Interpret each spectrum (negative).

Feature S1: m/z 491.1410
- 191.0563 [100] [C7H11O6-]
- 491.1412 [9] [C20H27O14- (precursor)]
- 167.0350 [8] [C8H7O4-]
- 197.0457 [7] [C9H9O5-]
- 179.0350 [6] [C9H7O4-]
- 72.9930 [5] [C2HO3-]
What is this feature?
The ion is best explained as C20H27O14-. Energy setting: 27.5.

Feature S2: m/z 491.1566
- 193.0506 [100] [C10H9O4-]
- 134.0373 [46] [C8H6O2-•]
- 329.1030 [43] [C18H17O6-]
- 491.1558 [15] [C24H27O11- (precursor)]
- 149.0606 [10] [C9H9O2-]
- 152.9957 [5]
- 59.0139 [4] [C2H3O2-]
What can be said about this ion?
C24H27O11-; most likely C24H28O11 as [M-H]-. No structure assigned. Class: Organooxygen compounds. Confidence 0.98. Energy setting: 27.5.
Candidates for C24H28O11 [M-H]-, with the chance of each: COc1cc(C=CC(=O)OCCc2ccc(O)c(O)c2)ccc1OC1OC(CO)C(O)C(O)C1O (in silico) 0.19; other 0.81

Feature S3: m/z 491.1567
- 165.0556 [100] [C9H9O3-]
- 150.0321 [59] [C8H6O3-•]
- 235.0609 [53] [C12H11O5-]
- 195.0667 [41] [C10H11O4-]
- 191.0715 [40] [C11H11O3-]
- 193.0510 [36] [C10H9O4-]
- 176.0477 [29] [C10H8O3-•]
- 431.1350 [27] [C22H23O9- (loss of C2H4O2)]
- 175.0397 [24] [C10H7O3-]
- 383.1144 [23] [C21H19O7-]
- 341.1037 [21] [C19H17O6-]
- 134.0374 [19] [C8H6O2-•]
- 389.1250 [16] [C20H21O8-]
- 295.0854 [12]
- 129.0191 [12] [C5H5O4-]
- 180.0430 [11] [C9H8O4-•]
- 220.0382 [9]
- 178.0271 [9]
Which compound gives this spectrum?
Composition C24H27O11-; not identified further. Confidence 0.94. Energy setting: 27.5.

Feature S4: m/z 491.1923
- 491.1931 [100] [C25H31O10- (precursor)]
- 149.0244 [21] [C8H5O3-]
- 59.0138 [18] [C2H3O2-]
- 314.1160 [16] [C18H18O5-•]
- 329.1399 [12] [C19H21O5-]
- 71.0138 [11] [C3H3O2-]
- 101.0244 [11] [C4H5O3-]
- 150.0323 [10] [C8H6O3-•]
- 164.0480 [10] [C9H8O3-•]
- 133.0296 [9] [C8H5O2-]
- 85.0295 [8] [C4H5O2-]
- 165.0556 [7] [C9H9O3-]
- 73.0295 [6] [C3H5O2-]
- 113.0241 [4] [C5H5O3-]
- 134.0372 [4] [C8H6O2-•]
- 195.0665 [2] [C10H11O4-]
- 191.0711 [2] [C11H11O3-]
- 235.0605 [2] [C12H11O5-]
Which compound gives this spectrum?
C25H31O10-; most likely C25H32O10 as [M-H]-. No structure assigned. Confidence 0.96. Energy setting: 27.5.

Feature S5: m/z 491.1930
- 491.1930 [100] [C25H31O10- (precursor)]
- 314.1164 [15] [C18H18O5-•]
- 281.0827 [14] [C17H13O4-]
- 127.0402 [12] [C6H7O3-]
- 59.0138 [12] [C2H3O2-]
- 329.1392 [12] [C19H21O5-]
- 199.0250 [11] [C8H7O6-]
- 476.1700 [10] [C24H28O10-•]
- 155.0351 [9] [C7H7O4-]
- 101.0244 [7] [C4H5O3-]
- 315.1245 [7] [C18H19O5-]
- 71.0137 [7] [C3H3O2-]
- 111.0451 [7] [C6H7O2-]
- 283.0976 [7] [C17H15O4-]
- 343.1193 [6] [C19H19O6-]
- 89.0243 [4] [C3H5O3-]
- 461.1467 [4] [C23H25O10- (loss of C2H6)]
- 85.0294 [3] [C4H5O2-]
Identity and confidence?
C25H31O10-; most likely C25H32O10 as [M-H]-. No structure assigned. Confidence 0.95. Energy setting: 27.5.

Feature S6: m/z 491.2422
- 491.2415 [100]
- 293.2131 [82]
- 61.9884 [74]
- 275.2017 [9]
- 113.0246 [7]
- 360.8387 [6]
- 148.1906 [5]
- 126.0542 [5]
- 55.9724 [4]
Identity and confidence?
Unassigned. Energy setting: 27.5.

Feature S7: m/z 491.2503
- 447.2609 [100] [C22H39O9- (loss of CO2)]
- 405.2503 [53] [C20H37O8- (loss of C3H2O3)]
- 243.1965 [35] [C14H27O3-]
- 59.0139 [30] [C2H3O2-]
- 71.0138 [12] [C3H3O2-]
- 387.2408 [10] [C20H35O7-]
- 101.0245 [9] [C4H5O3-]
- 449.2768 [6]
- 73.0294 [6] [C3H5O2-]
Best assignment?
Composition C23H39O11-; not identified further. Confidence 1.00. Energy setting: 27.5.

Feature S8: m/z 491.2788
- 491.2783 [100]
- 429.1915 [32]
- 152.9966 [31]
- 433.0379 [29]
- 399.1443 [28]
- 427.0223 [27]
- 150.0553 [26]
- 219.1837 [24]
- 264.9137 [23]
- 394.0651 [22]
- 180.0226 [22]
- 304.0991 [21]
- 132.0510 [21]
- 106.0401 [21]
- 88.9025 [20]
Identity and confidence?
No annotation. Energy setting: 27.5.

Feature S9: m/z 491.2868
- 491.2868 [100] [C24H43O10- (precursor)]
- 59.0138 [23] [C2H3O2-]
- 293.2123 [18] [C18H29O3-]
- 329.2338 [17] [C18H33O5-]
- 89.0244 [14] [C3H5O3-]
- 71.0138 [11] [C3H3O2-]
- 101.0244 [10] [C4H5O3-]
- 211.1343 [8] [C12H19O3-]
- 113.0244 [7] [C5H5O3-]
- 229.1446 [6] [C12H21O4-]
- 311.2239 [6] [C18H31O4-]
- 473.1783 [3]
- 119.0348 [3] [C4H7O4-]
- 171.1023 [3] [C9H15O3-]
- 85.0294 [3] [C4H5O2-]
Which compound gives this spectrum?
C24H43O10-; most likely C24H44O10 as [M-H]-. No structure assigned. Class: Fatty Acyls. Confidence 0.98. Energy setting: 27.5.

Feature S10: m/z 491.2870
- 491.2869 [100] [C24H43O10- (precursor)]
- 229.1447 [58] [C12H21O4-]
- 329.2339 [30] [C18H33O5-]
- 211.1341 [20] [C12H19O3-]
- 443.1338 [10]
- 473.1788 [9]
- 171.1024 [9] [C9H15O3-]
- 311.2239 [7] [C18H31O4-]
- 293.2119 [7] [C18H29O3-]
- 101.0244 [6] [C4H5O3-]
- 71.0137 [6] [C3H3O2-]
- 59.0138 [5] [C2H3O2-]
- 89.0243 [5] [C3H5O3-]
- 391.1980 [4] [C18H31O9-]
- 431.1346 [4]
- 113.0241 [4] [C5H5O3-]
- 461.1796 [4]
Identity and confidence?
C24H43O10-; most likely C24H44O10 as [M-H]-. No structure assigned. Class: Fatty Acyls. Confidence 0.97. Energy setting: 27.5.
Candidates for C24H44O10 [M-H]-, with the chance of each: CCCCCC(O)C(C=CC(O)CCCCCCCC(=O)O)OC1OC(CO)C(O)C(O)C1O (in silico) 0.11; other 0.89

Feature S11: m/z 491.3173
- 491.3175 [100] [C32H43O4- (precursor)]
- 406.2883 [50] [C28H38O2-•]
- 283.1707 [16] [C19H23O2-]
- 214.1001 [13] [C14H14O2-•]
- 172.0533 [10] [C11H8O2-•]
- 295.1707 [9] [C20H23O2-]
- 337.2180 [9] [C23H29O2-]
- 201.0927 [8] [C13H13O2-]
- 393.2806 [8] [C27H37O2- (loss of C5H6O2)]
- 268.1478 [8] [C18H20O2-•]
- 255.1385 [7] [C17H19O2-]
- 85.0295 [7] [C4H5O2-]
- 447.3267 [6] [C31H43O2- (loss of CO2)]
- 354.1847 [5] [C22H26O4-•]
- 213.0924 [5] [C14H13O2-]
- 258.1628 [4]
- 185.0610 [4] [C12H9O2-]
- 161.0610 [4] [C10H9O2-]
Which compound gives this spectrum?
Tentative composition C32H43O4-. Confidence 0.76. Energy setting: 27.5.

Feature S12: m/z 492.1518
- 197.0457 [100] [C9H9O5-]
- 72.9930 [51] [C2HO3-]
- 179.0351 [47] [C9H7O4-]
- 135.0452 [28] [C8H7O2-]
- 123.0451 [22] [C7H7O2-]
- 243.0334 [6]
Which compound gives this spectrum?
C23H26NO11- fits the precursor and fragments; [M-H]- of C23H27NO11. Structure not assigned. Energy setting: 27.5.

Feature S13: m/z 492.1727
- 380.1563 [100] [C15H26NO10-]
- 146.0823 [60] [C6H12NO3-]
- 111.0087 [23] [C5H3O3-]
- 71.0138 [17] [C3H3O2-]
- 89.0245 [6] [C3H5O3-]
- 308.1359 [6] [C12H22NO8-]
- 492.1756 [6] [C20H30NO13- (precursor)]
- 101.0244 [5] [C4H5O3-]
- 59.0137 [5] [C2H3O2-]
Which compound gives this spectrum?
Precursor ion composition C20H30NO13-; no structure assigned. Energy setting: 27.5.

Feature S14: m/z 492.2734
- 78.9590 [100] [O3P-]
- 492.2737 [100] [C23H43NO8P- (precursor)]
- 171.0064 [50] [C3H8O6P-]
- 152.9958 [32] [C3H6O5P-]
- 96.9696 [11] [H2O4P-]
- 418.2359 [6] [C20H37NO6P- (loss of C3H6O2)]
Identity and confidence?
C23H43NO8P-; most likely C23H44NO8P as [M-H]-. No structure assigned. Class: Glycerophospholipids. Confidence 0.98. Energy setting: 27.5.

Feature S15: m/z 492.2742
- 78.9591 [100] [O3P-]
- 492.2745 [94] [C23H43NO8P- (precursor)]
- 171.0065 [45] [C3H8O6P-]
- 152.9959 [31] [C3H6O5P-]
- 96.9695 [9] [H2O4P-]
What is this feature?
C23H43NO8P-; most likely C23H44NO8P as [M-H]-. No structure assigned. Class: Glycerophospholipids. Confidence 0.98. Energy setting: 27.5.

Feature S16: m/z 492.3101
- 281.2487 [100] [C18H33O2-]
- 492.3107 [50] [C24H47NO7P- (precursor)]
- 78.9589 [13] [O3P-]
- 210.0545 [9] [C6H13NO5P-]
- 152.9960 [7] [C3H6O5P-]
Identity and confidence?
C24H47NO7P-; most likely C24H48NO7P as [M-H]-. No structure assigned. Confidence 0.99. Energy setting: 27.5.
Candidates for C24H48NO7P [M-H]-, with the chance of each: CCCCCCCCC=CCCCCCCCC(=O)OCC(O)COP(=O)(O)OCCNC (in silico) 0.12; CCCCCCCCC=CCCCCCCCC(=O)OC(CO)COP(=O)(O)OCCNC (in silico) 0.04; other 0.84

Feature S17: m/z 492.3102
- 281.2488 [100] [C18H33O2-]
- 492.3098 [28] [C24H47NO7P- (precursor)]
- 152.9956 [4] [C3H6O5P-]
What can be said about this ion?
C24H47NO7P-; most likely C24H48NO7P as [M-H]-. No structure assigned. Confidence 0.99. Energy setting: 27.5.
Candidates for C24H48NO7P [M-H]-, with the chance of each: CCCCCCCCC=CCCCCCCCC(=O)OCC(O)COP(=O)(O)OCCNC (in silico) 0.12; CCCCCCCCC=CCCCCCCCC(=O)OC(CO)COP(=O)(O)OCCNC (in silico) 0.04; other 0.84

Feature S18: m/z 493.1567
- 71.0138 [100] [C3H3O2-]
- 493.1550 [74] [C20H29O14- (precursor)]
- 279.1087 [53] [C11H19O8-]
- 101.0243 [24] [C4H5O3-]
- 113.0245 [20] [C5H5O3-]
- 99.0451 [19] [C5H7O2-]
- 59.0138 [19] [C2H3O2-]
- 161.0457 [15] [C6H9O5-]
- 85.0293 [12] [C4H5O2-]
- 115.0039 [11] [C4H3O4-]
- 72.9929 [9] [C2HO3-]
- 89.0243 [9] [C3H5O3-]
- 73.0293 [8] [C3H5O2-]
- 81.0344 [7] [C5H5O-]
- 133.0140 [7] [C4H5O5-]
What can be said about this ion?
C20H29O14-; most likely C20H30O14 as [M-H]-. No structure assigned. Confidence 0.96. Energy setting: 27.5.

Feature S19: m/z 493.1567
- 71.0138 [100] [C3H3O2-]
- 493.1550 [74] [C20H29O14- (precursor)]
- 279.1087 [53] [C11H19O8-]
- 101.0243 [24] [C4H5O3-]
- 113.0245 [20] [C5H5O3-]
- 99.0451 [19] [C5H7O2-]
- 59.0138 [19] [C2H3O2-]
- 161.0457 [15] [C6H9O5-]
- 85.0293 [12] [C4H5O2-]
- 115.0039 [11] [C4H3O4-]
- 72.9929 [9] [C2HO3-]
- 89.0243 [9] [C3H5O3-]
- 73.0293 [8] [C3H5O2-]
- 81.0344 [7] [C5H5O-]
- 133.0140 [7] [C4H5O5-]
Best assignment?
C20H29O14-; most likely C20H30O14 as [M-H]-. No structure assigned. Confidence 0.96. Energy setting: 27.5.

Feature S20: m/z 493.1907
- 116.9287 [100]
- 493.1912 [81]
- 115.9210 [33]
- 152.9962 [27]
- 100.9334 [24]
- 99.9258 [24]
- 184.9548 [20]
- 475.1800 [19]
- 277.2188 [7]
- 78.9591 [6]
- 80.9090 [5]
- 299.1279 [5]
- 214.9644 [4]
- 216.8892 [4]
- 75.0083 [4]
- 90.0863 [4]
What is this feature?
Unassigned. Energy setting: 27.5.

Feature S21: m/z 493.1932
- 263.1137 [100] [C11H19O7-]
- 59.0138 [73] [C2H3O2-]
- 89.0243 [70] [C3H5O3-]
- 71.0138 [59] [C3H3O2-]
- 101.0244 [32] [C4H5O3-]
- 247.0821 [19] [C10H15O7-]
- 197.0454 [18] [C9H9O5-]
- 113.0242 [17] [C5H5O3-]
- 97.0293 [14] [C5H5O2-]
- 72.9932 [14] [C2HO3-]
- 457.1354 [12]
- 85.0297 [11] [C4H5O2-]
- 179.0352 [11] [C9H7O4-]
- 119.0349 [10] [C4H7O4-]
- 73.0293 [10] [C3H5O2-]
- 161.0451 [9] [C6H9O5-]
Best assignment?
Tentative composition C21H33O13-. Confidence 0.83. Energy setting: 27.5.

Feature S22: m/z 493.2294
- 447.2242 [100] [C21H35O10- (loss of CH2O2)]
- 101.0244 [27] [C4H5O3-]
- 161.0455 [26] [C6H9O5-]
- 315.1819 [23] [C16H27O6-]
- 71.0138 [20] [C3H3O2-]
- 113.0245 [14] [C5H5O3-]
- 73.0294 [11] [C3H5O2-]
- 59.0138 [10] [C2H3O2-]
- 85.0294 [8] [C4H5O2-]
- 99.0087 [6] [C4H3O3-]
- 89.0243 [5] [C3H5O3-]
- 433.2090 [5] [C20H33O10- (loss of C2H4O2)]
- 159.0297 [4] [C6H7O5-]
Best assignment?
Composition C22H37O12-; not identified further. Class: Prenol lipids. Confidence 1.00. Energy setting: 27.5.

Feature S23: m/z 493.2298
- 493.2309 [100] [C22H37O12- (precursor)]
- 101.0244 [35] [C4H5O3-]
- 71.0137 [27] [C3H3O2-]
- 113.0246 [20] [C5H5O3-]
- 161.0457 [19] [C6H9O5-]
- 59.0138 [17] [C2H3O2-]
- 85.0294 [14] [C4H5O2-]
- 331.1770 [13] [C16H27O7-]
- 89.0244 [11] [C3H5O3-]
- 73.0295 [10] [C3H5O2-]
- 99.0086 [3] [C4H3O3-]
- 159.0303 [3] [C6H7O5-]
- 83.0139 [2] [C4H3O2-]
- 125.0244 [2] [C6H5O3-]
- 404.9668 [2]
- 171.8317 [2]
- 112.0009 [2]
- 55.0190 [2] [C3H3O-]
What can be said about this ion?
Composition C22H37O12-; not identified further. Confidence 0.99. Energy setting: 27.5.

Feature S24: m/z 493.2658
- 433.2448 [100] [C21H37O9- (loss of C2H4O2)]
- 59.0138 [65] [C2H3O2-]
- 89.0244 [39] [C3H5O3-]
- 71.0137 [37] [C3H3O2-]
- 391.1396 [30]
- 165.0555 [27] [C9H9O3-]
- 101.0244 [23] [C4H5O3-]
- 150.0322 [21] [C8H6O3-•]
- 113.0242 [18] [C5H5O3-]
- 119.0349 [17] [C4H7O4-]
- 343.1184 [15]
- 195.0665 [15] [C10H11O4-]
- 179.0558 [9] [C6H11O6-]
- 85.0294 [9] [C4H5O2-]
- 164.0478 [9]
- 193.0501 [8] [C10H9O4-]
- 161.0454 [7] [C6H9O5-]
- 73.0294 [6] [C3H5O2-]
What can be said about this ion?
C23H41O11-; most likely C21H38O9 as [M+CH3COO]-. No structure assigned. Confidence 0.81. Energy setting: 27.5.

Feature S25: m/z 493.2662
- 433.2446 [100] [C21H37O9- (loss of C2H4O2)]
- 59.0138 [64] [C2H3O2-]
- 89.0244 [31] [C3H5O3-]
- 71.0138 [26] [C3H3O2-]
- 101.0245 [23] [C4H5O3-]
- 113.0244 [21] [C5H5O3-]
- 119.0351 [14] [C4H7O4-]
- 85.0296 [8] [C4H5O2-]
- 179.0562 [5] [C6H11O6-]
- 161.0462 [5] [C6H9O5-]
- 73.0294 [4] [C3H5O2-]
Which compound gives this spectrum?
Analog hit: a known compound | CC(C)CCC1(O)C(=O)C(C)(C)C(OC2OC(CO)C(O)C(O)C2O)C(C)(C)C1O | [M+HCOO]- | delta +14.0157 | +CH2. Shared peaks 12, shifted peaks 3. Likely C22H40O9, observed as [M+HCOO]-. Probably one more CH2 (methylated form or homolog); the site is not known. The link is tentative. Energy setting: 27.5.

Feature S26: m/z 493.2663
- 433.2446 [100] [C21H37O9- (loss of C2H4O2)]
- 59.0138 [72] [C2H3O2-]
- 71.0138 [32] [C3H3O2-]
- 101.0242 [22] [C4H5O3-]
- 89.0244 [21] [C3H5O3-]
- 113.0244 [14] [C5H5O3-]
- 85.0296 [10] [C4H5O2-]
- 73.0295 [7] [C3H5O2-]
- 161.0455 [6] [C6H9O5-]
What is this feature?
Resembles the [M+HCOO]- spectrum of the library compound (CC(C)CCC1(O)C(=O)C(C)(C)C(OC2OC(CO)C(O)C(O)C2O)C(C)(C)C1O, m/z 479.2498); the precursor differs by +CH2. (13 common, 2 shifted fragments) That gives C22H40O9 ([M+HCOO]-). Most simply one more CH2 (methylated form or homolog), position undetermined. The formula is firmer than the structure. Energy setting: 27.5.

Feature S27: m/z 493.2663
- 59.0138 [100] [C2H3O2-]
- 433.2446 [17] [C21H37O9- (loss of C2H4O2)]
- 493.2698 [7] [C23H41O11- (precursor)]
- 71.0138 [5] [C3H3O2-]
Best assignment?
Composition C23H41O11-; not identified further. Confidence 0.99. Energy setting: 27.5.

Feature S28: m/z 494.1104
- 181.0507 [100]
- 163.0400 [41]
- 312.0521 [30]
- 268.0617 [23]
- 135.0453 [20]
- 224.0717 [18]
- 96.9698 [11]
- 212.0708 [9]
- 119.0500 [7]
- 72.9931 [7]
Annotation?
No annotation. Energy setting: 27.5.

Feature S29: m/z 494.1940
- 418.1780 [100] [C24H24N3O4- (loss of C2H4O3)]
- 462.1679 [98] [C25H24N3O6- (loss of CH4O)]
- 494.1921 [55] [C26H28N3O7- (precursor)]
- 374.1874 [14] [C23H24N3O2-]
- 390.1836 [11] [C23H24N3O3-]
- 416.1633 [11]
- 267.1140 [11] [C16H15N2O2-]
- 376.1657 [11] [C22H22N3O3-]
- 282.1014 [10] [C16H14N2O3-•]
- 311.1037 [10] [C17H15N2O4-]
- 266.1060 [10]
- 444.1569 [8] [C25H22N3O5- (loss of CH6O2)]
- 344.1409 [7] [C21H18N3O2-]
- 295.1091 [6] [C17H15N2O3-]
- 359.1639 [6]
- 294.1024 [6]
What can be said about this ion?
C26H28N3O7-; most likely C26H29N3O7 as [M-H]-. No structure assigned. Confidence 0.97. Energy setting: 27.5.

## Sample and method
Species named by the depositors: Coptis chinensis
Instrument: Q Exactive
Dataset: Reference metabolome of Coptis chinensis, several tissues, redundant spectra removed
